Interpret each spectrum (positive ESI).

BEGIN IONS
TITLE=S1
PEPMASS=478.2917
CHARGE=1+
125.000 111 C2H6O4P+
163.016 218 C5H8O4P+
181.026 109 C5H10O5P+
184.073 63 C5H15NO4P+
306.279 58 C20H36NO+
337.274 796 C21H37O3+
419.256 999 C21H40O6P+ (loss of C2H5NO)
END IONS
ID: Composition C23H45NO7P+; not identified further. Observed at 430 s.

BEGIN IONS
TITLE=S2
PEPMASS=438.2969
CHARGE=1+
266.284 999 C18H36N+
284.295 374 C18H38NO+
364.261 119 C18H39NO4P+ (loss of C3H6O2)
420.287 175 C21H43NO5P+ (loss of H2O)
438.297 181 precursor
END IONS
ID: LPE O-16:1, C21H44NO6P, [M+H]+ (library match). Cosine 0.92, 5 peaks. Observed at 506 s.

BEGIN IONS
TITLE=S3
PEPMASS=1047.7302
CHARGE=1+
104.107 581 C5H14NO+
184.073 999 C5H15NO4P+
506.361 182
507.364 46
524.371 976
525.375 243
END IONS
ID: Composition C52H109N2O14P2+; not identified further. Observed at 544 s.

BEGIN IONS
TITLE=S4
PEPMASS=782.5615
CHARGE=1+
146.982 771 C2H5NaO4P+
184.073 999
467.253 43 C23H41NaO6P+
577.520 358 C37H69O4+
599.502 501
600.506 53
723.494 137 C39H73NaO8P+ (loss of C3H9N)
782.567 42 precursor
END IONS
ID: Composition C42H82NNaO8P+; not identified further. Class: Glycerophospholipids. Observed at 1225 s.

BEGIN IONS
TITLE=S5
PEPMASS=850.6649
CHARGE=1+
184.073 999 C5H15NO4P+
END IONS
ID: ether phosphatidylcholine; PC O-42:5; C50H92NO7P; [M+H]+. Observed at 1365 s.

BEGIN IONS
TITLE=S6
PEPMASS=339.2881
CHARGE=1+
93.070 47 C7H9+
95.085 187 C7H11+
97.065 30 C6H9O+
97.101 156 C7H13+
99.080 11 C6H11O+
107.086 60 C8H11+
109.101 126 C8H13+
111.080 29 C7H11O+
111.117 62 C8H15+
121.101 173 C9H13+
123.117 50 C9H15+
125.096 33 C8H13O+
125.133 15 C9H17+
135.117 162 C10H15+
137.133 21 C10H17+
139.112 36 C9H15O+
149.133 99 C11H17+
151.148 18 C11H19+
153.128 27 C10H17O+
163.148 44 C12H19+
165.164 22 C12H21+
167.143 15 C11H19O+
177.164 23 C13H21+
191.180 14 C14H23+
205.195 9 C15H25+
247.242 64 C18H31+ (loss of C3H8O3)
265.253 78 C18H33O+ (loss of C3H6O2)
339.290 999 precursor
END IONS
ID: Composition C21H39O3+; not identified further. Observed at 1393 s.

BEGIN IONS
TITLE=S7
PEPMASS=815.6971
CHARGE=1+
146.982 166
184.073 999 C5H15NO4P+
691.601 104 C40H84O6P+
797.579 46
END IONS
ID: [M+H]+ of SM 42:1;O2, C47H95N2O6P. Observed at 1434 s.

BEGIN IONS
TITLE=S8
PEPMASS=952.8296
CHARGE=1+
577.520 167 C37H69O4+
603.541 198
605.553 221
625.520 49 C41H69O4+
631.583 157 C45H75O+
651.589 256 C41H79O5+
653.543 395
655.518 72
679.571 125 C41H77NO6+•
917.815 57
935.802 999 C61H107O6+ (loss of NH3)
END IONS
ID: Composition C61H110NO6+; not identified further. Observed at 1667 s.

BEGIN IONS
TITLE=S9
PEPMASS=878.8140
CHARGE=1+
577.634 948
579.525 871
605.553 999 C39H73O4+
861.794 79 C55H105O6+ (loss of NH3)
END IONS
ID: Composition C55H108NO6+; not identified further. Class: Glycerolipids. Observed at 1701 s.

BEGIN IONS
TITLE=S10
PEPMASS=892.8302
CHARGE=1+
577.520 165 C37H69O4+
579.550 110
591.571 999 C39H75O3+
593.552 918 C38H73O4+
605.549 823 C39H73O4+
607.543 55
619.546 301
875.787 102
END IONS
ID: Ion C56H110NO6+, likely [M+NH4]+ of C56H106O6; structure open. Observed at 1715 s.

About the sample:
Acquired on: LTQ Velos ETD
Preparation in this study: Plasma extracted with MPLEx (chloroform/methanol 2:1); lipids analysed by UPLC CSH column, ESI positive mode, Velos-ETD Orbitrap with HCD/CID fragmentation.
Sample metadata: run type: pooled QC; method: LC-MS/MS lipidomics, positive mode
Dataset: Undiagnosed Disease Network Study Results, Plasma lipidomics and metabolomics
